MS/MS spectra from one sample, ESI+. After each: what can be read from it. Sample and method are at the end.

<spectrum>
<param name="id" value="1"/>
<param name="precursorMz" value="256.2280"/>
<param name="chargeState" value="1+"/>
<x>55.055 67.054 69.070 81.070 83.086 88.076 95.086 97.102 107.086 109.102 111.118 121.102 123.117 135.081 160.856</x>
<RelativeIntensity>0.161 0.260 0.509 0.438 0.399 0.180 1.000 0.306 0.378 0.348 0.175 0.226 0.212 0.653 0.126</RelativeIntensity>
<label>"C4H7+" "C5H7+" "C5H9+" "C6H9+" "C6H11+" "" "C7H11+" "C7H13+" "C8H11+" "C8H13+" "C8H15+" "C9H13+" "C9H15+" "C9H11O+" ""</label>
</spectrum>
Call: Likely formula C15H26O2 ([M+NH4]+, ion C15H30NO2+). tR 5.9 min. CE 30.

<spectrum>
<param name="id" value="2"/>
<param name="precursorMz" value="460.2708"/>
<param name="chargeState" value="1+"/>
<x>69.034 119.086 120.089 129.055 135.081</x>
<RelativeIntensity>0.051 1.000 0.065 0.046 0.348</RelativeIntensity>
<label>"C4H5O+" "C9H11+" "" "C6H9O3+" "C9H11O+"</label>
</spectrum>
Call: Level 4: C26H38NO6+. tR 5.9 min. CE 30.

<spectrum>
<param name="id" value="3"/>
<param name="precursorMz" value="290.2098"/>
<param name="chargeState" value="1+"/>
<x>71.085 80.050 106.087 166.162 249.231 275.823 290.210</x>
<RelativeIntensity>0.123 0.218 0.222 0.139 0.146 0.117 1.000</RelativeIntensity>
<label>"C5H11+" "C5H6N+" "C4H12NO2+" "" "" "" "precursor"</label>
</spectrum>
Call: Ion formula C16H29NNaO2+; adduct and structure open. Class: Prenol lipids. Another ion of the same compound would help confirm this. tR 5.9 min. CE 30.

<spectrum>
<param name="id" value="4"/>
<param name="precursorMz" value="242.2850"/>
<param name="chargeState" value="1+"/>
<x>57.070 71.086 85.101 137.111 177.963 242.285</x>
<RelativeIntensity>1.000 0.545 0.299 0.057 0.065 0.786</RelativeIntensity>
<label>"C4H9+" "C5H11+" "C6H13+" "" "" "precursor"</label>
</spectrum>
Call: Ion formula C16H36N+; adduct and structure open. Class: Organonitrogen compounds. tR 6.0 min. CE 30.

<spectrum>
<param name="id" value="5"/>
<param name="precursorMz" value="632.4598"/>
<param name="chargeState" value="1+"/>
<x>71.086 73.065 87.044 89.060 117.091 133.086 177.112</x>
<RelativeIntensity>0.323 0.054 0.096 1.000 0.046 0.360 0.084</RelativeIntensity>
<label>"C5H11+" "C4H9O+" "C4H7O2+" "C4H9O2+" "C6H13O2+" "C6H13O3+" "C8H17O4+"</label>
</spectrum>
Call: Level 3: related to the [M+NH4]+ ion of Polidocanol, CCCCCCCCCCCCOCCOCCOCCOCCOCCOCCOCCOCCOCCO, with +O2 (+31.9898 Da). Likely C30H62O12, observed as [M+NH4]+. The scaffold is a hypothesis. tR 6.0 min. CE 30.

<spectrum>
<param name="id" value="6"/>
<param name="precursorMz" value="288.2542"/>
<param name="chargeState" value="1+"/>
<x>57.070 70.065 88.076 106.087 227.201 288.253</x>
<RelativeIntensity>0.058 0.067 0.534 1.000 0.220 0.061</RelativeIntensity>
<label>"C4H9+" "C4H8N+" "C4H10NO+" "C4H12NO2+" "C14H27O2+" "precursor"</label>
</spectrum>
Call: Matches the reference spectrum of Lauryl diethanolamide. Formula C16H33NO3, ion [M+H]+, structure CCCCCCCCCCCC(=O)N(CCO)CCO. Chain, branch and double-bond positions are not determined. Compound class: Fatty Acyls. tR 6.0 min. CE 30.

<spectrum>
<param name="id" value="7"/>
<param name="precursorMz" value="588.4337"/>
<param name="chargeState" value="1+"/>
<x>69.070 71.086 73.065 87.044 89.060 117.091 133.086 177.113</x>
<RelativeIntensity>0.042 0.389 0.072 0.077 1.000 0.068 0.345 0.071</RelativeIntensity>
<label>"C5H9+" "C5H11+" "C4H9O+" "C4H7O2+" "C4H9O2+" "C6H13O2+" "C6H13O3+" "C8H17O4+"</label>
</spectrum>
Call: Likely formula C28H58O11 ([M+NH4]+, ion C28H62NO11+). Class: Organooxygen compounds. tR 6.0 min. CE 30.
Possible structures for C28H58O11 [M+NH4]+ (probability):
- CCCCCCCCOCCOCCOCCOCCOCCOCCOCCOCCOCCOCCO 50%
- CCCCC(CC)COCCOCCOCCOCCOCCOCCOCCOCCOCCOCCO 6%
- not listed 44%

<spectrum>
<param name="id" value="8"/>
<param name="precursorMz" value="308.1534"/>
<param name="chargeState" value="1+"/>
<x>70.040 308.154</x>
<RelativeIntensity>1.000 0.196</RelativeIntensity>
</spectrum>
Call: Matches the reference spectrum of Tebuconazole. Formula C16H22ClN3O, ion [M+H]+, structure OC(CCc1ccc(Cl)cc1)(Cn1cncn1)C(C)(C)C. tR 6.0 min. CE 30.

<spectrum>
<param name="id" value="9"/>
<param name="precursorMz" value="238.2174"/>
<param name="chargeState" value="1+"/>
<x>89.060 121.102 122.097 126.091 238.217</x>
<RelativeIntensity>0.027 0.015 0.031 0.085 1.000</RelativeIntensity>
<label>"" "C9H13+" "C8H12N+" "C7H12NO+" "precursor"</label>
</spectrum>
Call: Ion formula C15H28NO+; adduct and structure open. tR 6.0 min. CE 30.

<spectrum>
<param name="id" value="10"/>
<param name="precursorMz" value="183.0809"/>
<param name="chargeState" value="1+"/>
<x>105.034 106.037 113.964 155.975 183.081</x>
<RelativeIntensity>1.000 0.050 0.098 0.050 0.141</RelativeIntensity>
<label>"C7H5O+ benzoyl" "" "" "" "precursor"</label>
</spectrum>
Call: [M+H]+ of C13H10O: Benzophenone, O=C(c1ccccc1)c1ccccc1. Class: Benzene and substituted derivatives. tR 6.0 min. CE 30.
Possible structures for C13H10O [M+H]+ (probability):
- Benzophenone, O=C(c1ccccc1)c1ccccc1 94%
- not listed 6%

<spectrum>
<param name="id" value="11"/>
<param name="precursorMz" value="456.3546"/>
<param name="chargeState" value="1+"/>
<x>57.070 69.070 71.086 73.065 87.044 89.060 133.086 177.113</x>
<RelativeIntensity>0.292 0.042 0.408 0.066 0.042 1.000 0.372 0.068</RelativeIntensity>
<label>"C4H9+" "C5H9+" "C5H11+" "C4H9O+" "C4H7O2+" "C4H9O2+" "C6H13O3+" "C8H17O4+"</label>
</spectrum>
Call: Likely formula C22H46O8 ([M+NH4]+, ion C22H50NO8+). Class: Organooxygen compounds. tR 6.0 min. CE 30.
Possible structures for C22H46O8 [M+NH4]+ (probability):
- CCCCCCCCOCCOCCOCCOCCOCCOCCOCCO 47%
- CCCCC(CC)COCCOCCOCCOCCOCCOCCOCCO 9%
- not listed 44%

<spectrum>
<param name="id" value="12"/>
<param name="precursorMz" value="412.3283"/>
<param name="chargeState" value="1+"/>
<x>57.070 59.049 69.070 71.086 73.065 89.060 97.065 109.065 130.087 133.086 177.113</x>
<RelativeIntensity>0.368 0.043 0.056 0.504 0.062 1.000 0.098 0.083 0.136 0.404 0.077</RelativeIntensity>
<label>"C4H9+" "C3H7O+" "C5H9+" "C5H11+" "C4H9O+" "C4H9O2+" "C6H9O+" "C7H9O+" "" "C6H13O3+" "C8H17O4+"</label>
</spectrum>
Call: Likely formula C20H42O7 ([M+NH4]+, ion C20H46NO7+). Class: Organooxygen compounds. tR 6.0 min. CE 30.
Possible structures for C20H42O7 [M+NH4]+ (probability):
- CCCCCCCCOCCOCCOCCOCCOCCOCCO 47%
- CCCCC(CC)COCCOCCOCCOCCOCCOCCO 4%
- not listed 49%

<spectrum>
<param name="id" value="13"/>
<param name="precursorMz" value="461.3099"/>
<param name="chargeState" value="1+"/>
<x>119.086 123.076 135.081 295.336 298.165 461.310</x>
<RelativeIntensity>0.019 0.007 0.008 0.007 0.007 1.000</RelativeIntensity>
<label>"C9H11+" "" "C9H11O+" "" "" "precursor"</label>
</spectrum>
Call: Likely formula C22H46O8 ([M+Na]+, ion C22H46NaO8+). Class: Organooxygen compounds. Another ion of the same compound would help confirm this. tR 6.0 min. CE 30.

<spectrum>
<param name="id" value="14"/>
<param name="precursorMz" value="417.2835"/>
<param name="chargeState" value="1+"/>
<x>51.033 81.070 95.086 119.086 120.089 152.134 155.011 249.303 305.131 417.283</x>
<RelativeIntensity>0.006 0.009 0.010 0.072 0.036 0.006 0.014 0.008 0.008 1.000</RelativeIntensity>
<label>"" "C6H9+" "C7H11+" "C9H11+" "" "" "" "" "" "precursor"</label>
</spectrum>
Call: Likely formula C20H42O7 ([M+Na]+, ion C20H42NaO7+). Class: Organooxygen compounds. Another ion of the same compound would help confirm this. tR 6.0 min. CE 30.

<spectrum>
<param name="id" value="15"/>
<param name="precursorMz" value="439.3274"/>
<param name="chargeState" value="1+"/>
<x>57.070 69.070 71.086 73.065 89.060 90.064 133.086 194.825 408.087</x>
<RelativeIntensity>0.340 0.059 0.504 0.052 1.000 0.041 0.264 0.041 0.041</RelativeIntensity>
<label>"C4H9+" "C5H9+" "C5H11+" "C4H9O+" "C4H9O2+" "" "C6H13O3+" "" ""</label>
</spectrum>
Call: Likely formula C22H46O8 ([M+H]+, ion C22H47O8+). Class: Organooxygen compounds. tR 6.0 min. CE 30.
Possible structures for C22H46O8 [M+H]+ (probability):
- CCCCCCCCOCCOCCOCCOCCOCCOCCOCCO 41%
- not listed 59%

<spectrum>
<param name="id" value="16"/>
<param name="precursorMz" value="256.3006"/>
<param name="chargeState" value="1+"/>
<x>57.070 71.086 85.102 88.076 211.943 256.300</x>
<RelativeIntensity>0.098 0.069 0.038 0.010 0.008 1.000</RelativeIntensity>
<label>"C4H9+" "C5H11+" "C6H13+" "" "" "precursor"</label>
</spectrum>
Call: Ion formula C17H38N+; adduct and structure open. Class: Organonitrogen compounds. tR 6.0 min. CE 30.

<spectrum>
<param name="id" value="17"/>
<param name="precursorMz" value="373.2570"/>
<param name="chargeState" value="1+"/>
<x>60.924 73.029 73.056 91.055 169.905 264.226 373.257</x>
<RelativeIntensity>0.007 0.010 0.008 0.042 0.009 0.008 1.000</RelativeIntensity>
<label>"" "C3H5O2+" "" "C7H7+" "" "" "precursor"</label>
</spectrum>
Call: Likely formula C18H38O6 ([M+Na]+, ion C18H38NaO6+). Class: Organooxygen compounds. Another ion of the same compound would help confirm this. tR 6.0 min. CE 30.

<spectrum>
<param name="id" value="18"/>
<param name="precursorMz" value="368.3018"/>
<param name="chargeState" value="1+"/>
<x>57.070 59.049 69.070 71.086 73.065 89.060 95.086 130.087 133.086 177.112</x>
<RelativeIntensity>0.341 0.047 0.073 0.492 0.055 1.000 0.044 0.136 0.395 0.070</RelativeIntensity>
<label>"C4H9+" "C3H7O+" "C5H9+" "C5H11+" "C4H9O+" "C4H9O2+" "C7H11+" "" "C6H13O3+" "C8H17O4+"</label>
</spectrum>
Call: Likely formula C18H38O6 ([M+NH4]+, ion C18H42NO6+). Class: Organooxygen compounds. tR 6.0 min. CE 30.
Possible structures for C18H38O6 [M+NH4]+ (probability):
- 3,6,9,12,15-Pentaoxatricosan-1-ol, CCCCCCCCOCCOCCOCCOCCOCCO 29%
- CCC(C)CCCCOCCOCCOCCOCCOCCO 11%
- not listed 60%

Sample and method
Mass spectrometer: Thermo Orbitrap Exploris 120
Method: positive ion mode
Strain: isolate DR1
Material: sterilized milk culture
Treatment: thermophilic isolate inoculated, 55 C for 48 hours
Group: thermophile
Run details: chromatography: Reversed phase; ACQUITY UPLC HSS T3 (150 x 2.1mm,1.8um)
Study: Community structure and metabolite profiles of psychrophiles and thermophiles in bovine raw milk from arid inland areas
